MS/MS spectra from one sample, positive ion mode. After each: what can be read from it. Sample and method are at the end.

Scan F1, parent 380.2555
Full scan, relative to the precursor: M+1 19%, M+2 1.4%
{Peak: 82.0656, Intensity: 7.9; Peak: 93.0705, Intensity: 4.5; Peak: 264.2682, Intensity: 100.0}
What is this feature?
[M+H]+ of SPBP 18:1;O2, C18H38NO5P; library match, given at the level the spectrum supports. Only the carbons, unsaturation and extra oxygens of the chain are known. Retention 1.1 min. CE 30.
Annotated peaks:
82.0656: C5H8N+
93.0705: C7H9+

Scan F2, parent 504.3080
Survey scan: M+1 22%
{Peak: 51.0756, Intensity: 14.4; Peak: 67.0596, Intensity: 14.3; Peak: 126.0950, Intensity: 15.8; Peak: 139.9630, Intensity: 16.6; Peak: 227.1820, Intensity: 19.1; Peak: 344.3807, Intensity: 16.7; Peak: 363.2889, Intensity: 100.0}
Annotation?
lysophosphatidylethanolamine; LPE 20:3; C25H46NO7P; [M+H]+. Retention 1.4 min. CE 30.

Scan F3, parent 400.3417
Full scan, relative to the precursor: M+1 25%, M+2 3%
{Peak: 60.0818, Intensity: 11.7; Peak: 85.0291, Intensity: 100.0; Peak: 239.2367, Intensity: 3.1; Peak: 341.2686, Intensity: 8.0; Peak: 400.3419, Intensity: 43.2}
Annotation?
Composition C23H46NO4+; not identified further. Class: Fatty Acyls. Retention 1.3 min. CE 30.
Annotated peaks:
60.0818: C3H10N+
85.0291: C4H5O2+
400.3419: C23H46NO4+ precursor

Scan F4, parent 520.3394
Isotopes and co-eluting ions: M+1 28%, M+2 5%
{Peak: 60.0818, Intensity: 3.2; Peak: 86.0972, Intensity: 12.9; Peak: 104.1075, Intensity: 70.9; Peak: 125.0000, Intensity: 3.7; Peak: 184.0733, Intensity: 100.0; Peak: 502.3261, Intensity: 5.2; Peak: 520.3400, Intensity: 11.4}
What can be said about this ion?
lysophosphatidylcholine; LPC 18:2; C26H50NO7P; [M+H]+. Retention 1.3 min. CE 30.
Annotated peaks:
86.0972: C5H12N+
104.1075: C5H14NO+
184.0733: C5H15NO4P+
520.3400: C26H51NO7P+ precursor

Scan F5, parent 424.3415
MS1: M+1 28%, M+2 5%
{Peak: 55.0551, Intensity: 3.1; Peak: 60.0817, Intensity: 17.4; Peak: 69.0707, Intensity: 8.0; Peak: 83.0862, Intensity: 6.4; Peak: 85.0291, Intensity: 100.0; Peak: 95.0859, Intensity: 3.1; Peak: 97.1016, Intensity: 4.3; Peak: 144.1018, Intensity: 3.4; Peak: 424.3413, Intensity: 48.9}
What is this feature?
Composition C25H46NO4+; not identified further. Retention 1.1 min. CE 30.
Annotated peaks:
60.0817: C3H10N+
69.0707: C5H9+
83.0862: C6H11+
85.0291: C4H5O2+
97.1016: C7H13+
424.3413: C25H46NO4+ precursor

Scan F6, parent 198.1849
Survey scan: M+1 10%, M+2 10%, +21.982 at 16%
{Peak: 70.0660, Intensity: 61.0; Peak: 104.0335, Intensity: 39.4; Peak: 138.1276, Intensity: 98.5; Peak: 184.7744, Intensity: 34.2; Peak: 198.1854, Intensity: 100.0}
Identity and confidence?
Composition C12H24NO+; not identified further. Retention 1.2 min. CE 30.
Annotated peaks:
70.0660: C4H8N+
138.1276: C9H16N+ (C3H8O lost)
198.1854: C12H24NO+ precursor

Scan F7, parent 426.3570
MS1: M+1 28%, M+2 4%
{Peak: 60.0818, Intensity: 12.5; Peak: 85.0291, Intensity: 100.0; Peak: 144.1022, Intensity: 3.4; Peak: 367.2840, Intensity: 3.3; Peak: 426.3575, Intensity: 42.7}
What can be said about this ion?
Composition C25H48NO4+; not identified further. Retention 1.4 min. CE 30.
Annotated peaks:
60.0818: C3H10N+
85.0291: C4H5O2+
426.3575: C25H48NO4+ precursor

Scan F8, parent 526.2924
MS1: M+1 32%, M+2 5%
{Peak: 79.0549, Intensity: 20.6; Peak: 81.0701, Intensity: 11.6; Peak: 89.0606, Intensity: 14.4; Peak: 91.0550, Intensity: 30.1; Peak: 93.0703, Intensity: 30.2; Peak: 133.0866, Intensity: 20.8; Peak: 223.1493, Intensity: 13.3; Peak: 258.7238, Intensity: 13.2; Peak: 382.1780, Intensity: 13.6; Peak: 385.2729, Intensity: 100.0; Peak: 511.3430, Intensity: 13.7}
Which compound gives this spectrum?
LPE 22:6, C27H44NO7P, [M+H]+; lysophosphatidylethanolamine by its class-specific fragments. Retention 1.2 min. CE 30.
Annotated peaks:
79.0549: C6H7+
81.0701: C6H9+
91.0550: C7H7+
93.0703: C7H9+
223.1493: C17H19+
382.1780: C19H29NO5P+

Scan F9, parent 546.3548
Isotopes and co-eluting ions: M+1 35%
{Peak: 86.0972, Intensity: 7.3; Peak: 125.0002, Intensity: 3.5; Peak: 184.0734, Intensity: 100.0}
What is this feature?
Composition C28H53NO7P+; not identified further. Class: Glycerophospholipids. Retention 1.3 min. CE 30.
Annotated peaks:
86.0972: C5H12N+
184.0734: C5H15NO4P+

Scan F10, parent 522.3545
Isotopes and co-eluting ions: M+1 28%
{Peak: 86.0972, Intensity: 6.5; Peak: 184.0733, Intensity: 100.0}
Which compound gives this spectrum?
Composition C26H53NO7P+; not identified further. Retention 1.4 min. CE 30.
Annotated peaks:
86.0972: C5H12N+
184.0733: C5H15NO4P+

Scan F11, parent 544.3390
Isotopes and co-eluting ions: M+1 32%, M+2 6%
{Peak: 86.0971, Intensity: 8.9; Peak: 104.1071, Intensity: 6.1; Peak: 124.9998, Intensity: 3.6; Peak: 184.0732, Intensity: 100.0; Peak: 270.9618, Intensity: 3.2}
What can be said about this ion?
Fragments are those of a lysophosphatidylcholine. Mass fits LPC 20:4, C28H50NO7P, as [M+H]+. The chain is known only by its carbons and double bonds. Retention 1.1 min. CE 30.
Annotated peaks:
86.0971: C5H12N+
104.1071: C5H14NO+
184.0732: C9H12O4+•

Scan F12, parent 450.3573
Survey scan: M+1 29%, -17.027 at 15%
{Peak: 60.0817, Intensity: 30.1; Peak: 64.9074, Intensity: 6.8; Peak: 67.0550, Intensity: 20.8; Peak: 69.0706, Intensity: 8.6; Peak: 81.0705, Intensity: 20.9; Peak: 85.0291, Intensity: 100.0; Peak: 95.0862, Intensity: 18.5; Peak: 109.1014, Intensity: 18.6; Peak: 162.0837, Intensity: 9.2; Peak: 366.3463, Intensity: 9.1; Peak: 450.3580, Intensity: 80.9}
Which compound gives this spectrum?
Composition C27H48NO4+; not identified further. Class: Fatty Acyls. Retention 1.3 min. CE 30.
Annotated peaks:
60.0817: C3H10N+
67.0550: C5H7+
69.0706: C5H9+
81.0705: C6H9+
85.0291: C4H5O2+
95.0862: C7H11+
109.1014: C8H13+
450.3580: C27H48NO4+ precursor

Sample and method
Sample origin: Homo sapiens
MS platform: Thermo Q Exactive Orbitrap
Study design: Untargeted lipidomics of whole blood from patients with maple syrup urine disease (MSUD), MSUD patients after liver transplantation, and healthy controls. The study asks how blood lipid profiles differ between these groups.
Sample: clinical group: maple syrup urine disease; method: reversed-phase C18, positive mode; extract: methanol; material: whole blood; sample source: Whole blood
Study: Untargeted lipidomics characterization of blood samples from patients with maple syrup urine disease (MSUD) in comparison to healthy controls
